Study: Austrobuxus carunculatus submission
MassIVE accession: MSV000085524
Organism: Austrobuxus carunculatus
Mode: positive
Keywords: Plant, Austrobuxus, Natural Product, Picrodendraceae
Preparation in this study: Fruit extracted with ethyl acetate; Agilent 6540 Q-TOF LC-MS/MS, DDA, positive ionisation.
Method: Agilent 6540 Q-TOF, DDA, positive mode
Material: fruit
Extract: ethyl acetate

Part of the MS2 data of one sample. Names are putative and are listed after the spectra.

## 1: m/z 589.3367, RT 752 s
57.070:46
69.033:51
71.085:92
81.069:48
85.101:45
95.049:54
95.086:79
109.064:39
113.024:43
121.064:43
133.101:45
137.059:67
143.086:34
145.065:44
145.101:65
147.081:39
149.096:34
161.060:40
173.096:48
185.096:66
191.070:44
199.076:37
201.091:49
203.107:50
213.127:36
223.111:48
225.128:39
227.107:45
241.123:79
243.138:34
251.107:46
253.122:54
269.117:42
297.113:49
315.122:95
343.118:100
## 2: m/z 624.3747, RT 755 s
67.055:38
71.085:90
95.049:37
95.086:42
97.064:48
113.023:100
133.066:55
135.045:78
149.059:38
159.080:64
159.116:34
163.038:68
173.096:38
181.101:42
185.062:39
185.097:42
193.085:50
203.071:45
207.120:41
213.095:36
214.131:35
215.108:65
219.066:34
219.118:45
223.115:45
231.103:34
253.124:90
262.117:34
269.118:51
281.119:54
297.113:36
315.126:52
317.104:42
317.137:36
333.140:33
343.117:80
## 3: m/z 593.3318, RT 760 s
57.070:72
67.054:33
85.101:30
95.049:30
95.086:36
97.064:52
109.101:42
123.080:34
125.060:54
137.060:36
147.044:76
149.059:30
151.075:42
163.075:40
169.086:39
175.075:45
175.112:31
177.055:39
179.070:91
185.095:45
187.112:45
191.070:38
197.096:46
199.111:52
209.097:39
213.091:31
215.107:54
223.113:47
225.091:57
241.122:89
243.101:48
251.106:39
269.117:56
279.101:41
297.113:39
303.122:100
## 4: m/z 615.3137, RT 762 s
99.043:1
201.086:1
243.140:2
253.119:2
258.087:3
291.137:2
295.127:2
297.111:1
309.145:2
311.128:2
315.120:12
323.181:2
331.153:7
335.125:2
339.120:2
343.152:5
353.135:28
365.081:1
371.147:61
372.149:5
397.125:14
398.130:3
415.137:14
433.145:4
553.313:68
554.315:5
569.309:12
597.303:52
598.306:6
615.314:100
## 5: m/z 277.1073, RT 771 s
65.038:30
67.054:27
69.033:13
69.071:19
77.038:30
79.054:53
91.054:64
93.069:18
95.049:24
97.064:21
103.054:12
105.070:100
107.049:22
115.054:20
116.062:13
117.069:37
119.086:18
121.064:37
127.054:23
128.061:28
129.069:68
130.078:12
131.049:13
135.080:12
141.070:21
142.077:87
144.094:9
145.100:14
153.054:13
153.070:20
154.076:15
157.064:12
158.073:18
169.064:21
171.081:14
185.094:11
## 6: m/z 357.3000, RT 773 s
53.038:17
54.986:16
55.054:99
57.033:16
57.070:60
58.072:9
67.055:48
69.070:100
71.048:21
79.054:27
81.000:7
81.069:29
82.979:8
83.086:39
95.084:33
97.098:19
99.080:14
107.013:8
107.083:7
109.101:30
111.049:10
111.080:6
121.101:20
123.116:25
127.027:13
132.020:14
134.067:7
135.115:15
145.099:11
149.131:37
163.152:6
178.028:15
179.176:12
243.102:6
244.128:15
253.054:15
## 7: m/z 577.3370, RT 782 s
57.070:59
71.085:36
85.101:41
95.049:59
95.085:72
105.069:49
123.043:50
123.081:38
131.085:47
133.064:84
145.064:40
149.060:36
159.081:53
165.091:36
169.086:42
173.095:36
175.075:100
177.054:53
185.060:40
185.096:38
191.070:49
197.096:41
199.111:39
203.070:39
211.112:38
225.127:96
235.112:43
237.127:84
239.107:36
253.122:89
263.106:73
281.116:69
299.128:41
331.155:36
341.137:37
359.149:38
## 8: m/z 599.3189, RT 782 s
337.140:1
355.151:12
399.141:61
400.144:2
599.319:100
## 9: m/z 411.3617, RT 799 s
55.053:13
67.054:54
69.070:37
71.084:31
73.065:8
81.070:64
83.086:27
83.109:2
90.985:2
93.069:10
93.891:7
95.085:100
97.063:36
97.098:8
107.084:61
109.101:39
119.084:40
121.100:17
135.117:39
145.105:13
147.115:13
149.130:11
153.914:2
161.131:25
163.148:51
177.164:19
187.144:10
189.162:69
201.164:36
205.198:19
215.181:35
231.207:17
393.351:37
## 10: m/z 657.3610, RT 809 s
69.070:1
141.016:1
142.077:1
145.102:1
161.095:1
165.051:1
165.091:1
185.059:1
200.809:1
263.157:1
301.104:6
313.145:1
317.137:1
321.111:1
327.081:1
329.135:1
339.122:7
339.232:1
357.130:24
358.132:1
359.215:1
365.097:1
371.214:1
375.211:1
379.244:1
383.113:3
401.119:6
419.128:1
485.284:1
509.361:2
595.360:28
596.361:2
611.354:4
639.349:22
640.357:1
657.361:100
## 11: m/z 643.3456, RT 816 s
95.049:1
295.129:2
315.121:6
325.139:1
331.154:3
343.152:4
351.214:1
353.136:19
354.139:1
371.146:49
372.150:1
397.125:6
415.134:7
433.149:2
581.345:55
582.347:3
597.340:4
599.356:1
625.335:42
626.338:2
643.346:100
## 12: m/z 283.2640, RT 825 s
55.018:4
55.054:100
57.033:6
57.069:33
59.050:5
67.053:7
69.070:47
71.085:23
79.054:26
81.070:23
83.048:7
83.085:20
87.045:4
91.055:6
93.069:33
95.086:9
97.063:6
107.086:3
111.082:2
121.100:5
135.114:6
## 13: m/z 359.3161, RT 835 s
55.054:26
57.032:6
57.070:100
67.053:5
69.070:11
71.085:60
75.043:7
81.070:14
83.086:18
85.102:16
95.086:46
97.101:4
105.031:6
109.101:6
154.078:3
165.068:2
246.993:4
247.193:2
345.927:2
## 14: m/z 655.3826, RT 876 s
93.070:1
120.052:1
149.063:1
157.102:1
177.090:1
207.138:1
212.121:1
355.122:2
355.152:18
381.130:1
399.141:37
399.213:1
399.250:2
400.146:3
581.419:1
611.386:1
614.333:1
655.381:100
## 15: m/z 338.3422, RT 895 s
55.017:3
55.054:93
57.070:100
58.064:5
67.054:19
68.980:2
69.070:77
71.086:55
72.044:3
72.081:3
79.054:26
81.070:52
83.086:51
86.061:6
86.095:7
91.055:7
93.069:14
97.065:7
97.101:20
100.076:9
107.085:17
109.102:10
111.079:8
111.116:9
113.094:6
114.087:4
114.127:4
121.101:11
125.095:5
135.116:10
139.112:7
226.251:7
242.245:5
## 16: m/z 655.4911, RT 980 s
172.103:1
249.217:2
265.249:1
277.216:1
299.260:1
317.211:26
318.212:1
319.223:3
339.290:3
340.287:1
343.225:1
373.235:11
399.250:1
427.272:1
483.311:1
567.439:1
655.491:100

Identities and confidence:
1 (589.3367): Ion formula C33H49O9+; adduct and structure open. Another ion of the same compound would help confirm this. Estimated probability 0.96.
Annotated peaks: 343.118: C19H19O6+; 315.122: C18H19O5+; 297.113: C18H17O4+; 269.117: C17H17O3+; 253.122: C17H17O2+; 251.107: C17H15O2+; 243.138: C16H19O2+; 241.123: C16H17O2+; 227.107: C15H15O2+; 225.128: C16H17O+; 223.111: C16H15O+; 213.127: C15H17O+; 203.107: C13H15O2+; 201.091: C13H13O2+; 191.070: C11H11O3+; 185.096: C13H13O+; 173.096: C12H13O+; 161.060: C10H9O2+; 149.096: C10H13O+; 147.081: C10H11O+; 145.101: C11H13+; 145.065: C10H9O+; 143.086: C11H11+; 137.059: C8H9O2+; 133.101: C10H13+; 121.064: C8H9O+; 113.024: C5H5O3+; 109.064: C7H9O+; 95.086: C7H11+; 95.049: C6H7O+; 85.101: C6H13+; 81.069: C6H9+; 71.085: C5H11+; 69.033: C4H5O+; 57.070: C4H9+
2 (624.3747): Ion formula C33H54NO10+; adduct and structure open. Another ion of the same compound would help confirm this. Estimated probability 0.93.
Annotated peaks: 343.117: C19H19O6+; 333.140: C14H23NO8+•; 317.137: C18H21O5+; 317.104: C20H15NO3+•; 281.119: C21H15N+•; 231.103: C17H13N+•; 203.071: C12H11O3+; 193.085: C11H13O3+; 185.097: C13H13O+; 181.101: C14H13+; 173.096: C12H13O+; 163.038: C9H7O3+; 159.116: C12H15+; 159.080: C11H11O+; 149.059: C9H9O2+; 113.023: C5H5O3+; 97.064: C6H9O+; 95.086: C7H11+; 95.049: C6H7O+; 71.085: C5H11+
3 (593.3318): Ion formula C32H49O10+; adduct and structure open. Estimated probability 0.97.
Annotated peaks: 303.122: C17H19O5+; 297.113: C18H17O4+; 279.101: C18H15O3+; 269.117: C17H17O3+; 251.106: C17H15O2+; 243.101: C15H15O3+; 241.122: C16H17O2+; 225.091: C15H13O2+; 215.107: C14H15O2+; 213.091: C14H13O2+; 199.111: C14H15O+; 197.096: C14H13O+; 191.070: C11H11O3+; 187.112: C13H15O+; 185.095: C13H13O+; 179.070: C10H11O3+; 177.055: C10H9O3+; 175.112: C12H15O+; 175.075: C11H11O2+; 169.086: C9H13O3+; 163.075: C10H11O2+; 151.075: C9H11O2+; 149.059: C9H9O2+; 147.044: C9H7O2+; 137.060: C8H9O2+; 125.060: C7H9O2+; 123.080: C8H11O+; 109.101: C8H13+; 97.064: C6H9O+; 95.086: C7H11+; 95.049: C6H7O+; 85.101: C6H13+; 67.054: C5H7+; 57.070: C4H9+
4 (615.3137): Likely formula C32H48O10 ([M+Na]+, ion C32H48NaO10+).
Annotated peaks: 615.314: C32H48NaO10+ precursor; 597.303: C32H46NaO9+ (loss of H2O); 569.309: C31H46NaO8+ (loss of CH2O2); 553.313: C31H46NaO7+ (loss of CH2O3); 433.145: C20H26NaO9+; 415.137: C20H24NaO8+; 397.125: C20H22NaO7+; 371.147: C19H24NaO6+; 353.135: C19H22NaO5+; 343.152: C18H24NaO5+; 331.153: C19H23O5+; 315.120: C16H20NaO5+
5 (277.1073): Ion formula C15H17O5+; adduct and structure open. Estimated probability 1.00.
Annotated peaks: 171.081: C12H11O+; 158.073: C11H10O+•; 157.064: C11H9O+; 153.070: C12H9+; 153.054: C8H9O3+; 145.100: C11H13+; 142.077: C11H10+•; 141.070: C11H9+; 135.080: C9H11O+; 131.049: C9H7O+; 130.078: C10H10+•; 129.069: C10H9+; 128.061: C10H8+•; 127.054: C10H7+; 121.064: C8H9O+; 117.069: C9H9+; 116.062: C9H8+•; 115.054: C9H7+; 107.049: C7H7O+; 105.070: C8H9+; 103.054: C8H7+; 97.064: C6H9O+; 95.049: C6H7O+; 93.069: C7H9+; 91.054: C7H7+; 79.054: C6H7+; 77.038: C6H5+; 69.071: C5H9+; 69.033: C4H5O+; 67.054: C5H7+; 65.038: C5H5+
6 (357.3000): [M+H]+ of MG 18:1, C21H40O4. Estimated probability 0.91.
Annotated peaks: 149.131: C11H17+; 123.116: C9H15+; 121.101: C9H13+; 111.080: C7H11O+; 109.101: C8H13+; 99.080: C6H11O+; 83.086: C6H11+; 81.069: C6H9+; 79.054: C6H7+; 69.070: C5H9+; 67.055: C5H7+; 57.070: C4H9+; 57.033: C3H5O+; 55.054: C4H7+; 53.038: C4H5+
7 (577.3370): Likely formula C32H48O9 ([M+H]+, ion C32H49O9+). Another ion of the same compound would help confirm this.
Annotated peaks: 359.149: C20H23O6+; 299.128: C18H19O4+; 281.116: C18H17O3+; 263.106: C18H15O2+; 253.122: C17H17O2+; 239.107: C16H15O2+; 237.127: C17H17O+; 235.112: C17H15O+; 225.127: C16H17O+; 211.112: C15H15O+; 203.070: C12H11O3+; 199.111: C14H15O+; 197.096: C14H13O+; 191.070: C11H11O3+; 185.096: C13H13O+; 185.060: C12H9O2+; 177.054: C10H9O3+; 175.075: C11H11O2+; 173.095: C12H13O+; 169.086: C9H13O3+; 165.091: C10H13O2+; 149.060: C9H9O2+; 133.064: C9H9O+; 131.085: C10H11+; 123.081: C8H11O+; 105.069: C8H9+; 95.085: C7H11+; 95.049: C6H7O+; 85.101: C6H13+; 71.085: C5H11+; 57.070: C4H9+
8 (599.3189): Likely formula C32H48O9 ([M+Na]+, ion C32H48NaO9+). Estimated probability 0.99.
Annotated peaks: 599.319: C32H48NaO9+ precursor; 399.141: C20H24NaO7+; 355.151: C19H24NaO5+
9 (411.3617): Ion formula C29H47O+; adduct and structure open. Class: Steroids and steroid derivatives. Estimated probability 0.99.
Annotated peaks: 393.351: C29H45+ (loss of H2O); 201.164: C15H21+; 177.164: C13H21+; 163.148: C12H19+; 135.117: C10H15+; 121.100: C9H13+; 109.101: C8H13+; 95.085: C7H11+; 93.069: C7H9+; 83.086: C6H11+; 81.070: C6H9+; 73.065: C4H9O+; 69.070: C5H9+; 67.054: C5H7+; 55.053: C4H7+
Chance of each structure for C29H46O [M+H]+: 4alpha-methyl-5alpha-ergosta-8,14,24(28)-trien-3beta-ol, C=C(CCC(C)C1CC=C2C3=C(CCC21C)C1(C)CCC(O)C(C)C1CC3)C(C)C, p=0.05; 4,4-Dimethylcholesta-8,14,24-trienol, CC(C)=CCCC(C)C1CC=C2C3=C(CCC21C)C1(C)CCC(O)C(C)(C)C1CC3, p=0.04; C#CC(CCC(C)C1CCC2C3CC=C4CC(O)CCC4(C)C3CCC12C)C(C)C, p=0.03; none of these, p=0.88
10 (657.3610): Likely formula C35H54O10 ([M+Na]+, ion C35H54NaO10+). Estimated probability 0.96.
Annotated peaks: 657.361: C35H54NaO10+ precursor; 639.349: C35H52NaO9+ (loss of H2O); 611.354: C34H52NaO8+ (loss of CH2O2); 595.360: C34H52NaO7+ (loss of CH2O3); 401.119: C19H22NaO8+; 379.244: C20H36NaO5+; 357.130: C18H22NaO6+; 339.232: C23H31O2+; 339.122: C20H19O5+; 301.104: C15H18NaO5+; 161.095: C11H13O+; 145.102: C11H13+; 141.016: C4H6NaO4+; 69.070: C5H9+
11 (643.3456): Likely formula C34H52O10 ([M+Na]+, ion C34H52NaO10+). Estimated probability 0.99.
Annotated peaks: 643.346: C34H52NaO10+ precursor; 625.335: C34H50NaO9+ (loss of H2O); 597.340: C33H50NaO8+ (loss of CH2O2); 581.345: C33H50NaO7+ (loss of CH2O3); 415.134: C20H24NaO8+; 397.125: C20H22NaO7+; 371.146: C19H24NaO6+; 353.136: C19H22NaO5+; 343.152: C18H24NaO5+; 331.154: C19H23O5+; 315.121: C16H20NaO5+
12 (283.2640): Ion formula C18H35O2+; adduct and structure open. Class: Fatty Acyls.
Annotated peaks: 121.100: C9H13+; 95.086: C7H11+; 93.069: C7H9+; 83.085: C6H11+; 81.070: C6H9+; 79.054: C6H7+; 71.085: C5H11+; 69.070: C5H9+; 67.053: C5H7+; 59.050: C3H7O+; 57.069: C4H9+; 57.033: C3H5O+; 55.054: C4H7+; 55.018: C3H3O+
13 (359.3161): [M+H]+ of MG 18:0, C21H42O4; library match, given at the level the spectrum supports. Branching and the place of the chain on the backbone are not determined. Class: monoacylglycerol.
Annotated peaks: 109.101: C8H13+; 97.101: C7H13+; 95.086: C7H11+; 85.102: C6H13+; 83.086: C6H11+; 81.070: C6H9+; 75.043: C3H7O2+; 71.085: C5H11+; 69.070: C5H9+; 67.053: C5H7+; 57.070: C4H9+; 55.054: C4H7+
14 (655.3826): Ion formula C36H56NaO9+; adduct and structure open. Estimated probability 0.97.
Annotated peaks: 655.381: C36H56NaO9+ precursor; 399.250: C23H36NaO4+; 399.141: C20H24NaO7+; 355.152: C19H24NaO5+
15 (338.3422): Ion formula C22H44NO+; adduct and structure open. Class: Fatty Acyls.
Annotated peaks: 139.112: C9H15O+; 135.116: C10H15+; 121.101: C9H13+; 111.116: C8H15+; 111.079: C7H11O+; 109.102: C8H13+; 107.085: C8H11+; 100.076: C5H10NO+; 97.101: C7H13+; 97.065: C6H9O+; 93.069: C7H9+; 91.055: C7H7+; 86.061: C4H8NO+; 83.086: C6H11+; 81.070: C6H9+; 79.054: C6H7+; 71.086: C5H11+; 69.070: C5H9+; 67.054: C5H7+; 57.070: C4H9+; 55.054: C4H7+
16 (655.4911): Likely formula C39H68O6 ([M+Na]+, ion C39H68NaO6+). Estimated probability 0.91.
Annotated peaks: 655.491: C39H68NaO6+ precursor; 399.250: C23H36NaO4+; 373.235: C21H34NaO4+; 339.290: C21H39O3+; 317.211: C20H29O3+; 265.249: C16H34NaO+
